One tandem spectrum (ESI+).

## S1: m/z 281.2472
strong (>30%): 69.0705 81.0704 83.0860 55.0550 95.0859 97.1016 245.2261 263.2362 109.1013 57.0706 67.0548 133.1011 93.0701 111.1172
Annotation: The ion is C18H33O2+. (p = 1.00). Retention 489 s.
Peak assignments: 55.0550 C4H7+ | 57.0706 C4H9+ | 67.0548 C5H7+ | 69.0705 C5H9+ | 81.0704 C6H9+ | 83.0860 C6H11+ loss of C12H22O2 | 93.0701 C7H9+ loss of C11H24O2 | 95.0859 C7H11+ loss of C11H22O2 | 97.1016 C7H13+ loss of C11H20O2 | 109.1013 C8H13+ loss of C10H20O2 | 111.1172 C8H15+ loss of C10H18O2 | 133.1011 C10H13+ loss of C8H20O2 | 245.2261 C18H29+ loss of 2 H2O

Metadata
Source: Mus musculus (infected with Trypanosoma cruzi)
Mass spectrometer: Q Exactive
Preparation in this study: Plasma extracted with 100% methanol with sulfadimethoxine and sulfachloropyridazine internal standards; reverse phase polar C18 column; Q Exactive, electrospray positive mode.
Method: polar C18, positive mode, Q Exactive
Extract: methanol (100%)
Material: blood plasma
Latitude and longitude as deposited: 35.19 N, 97.44 W
Health: acute Chagas disease
Treatment: benznidazole
Data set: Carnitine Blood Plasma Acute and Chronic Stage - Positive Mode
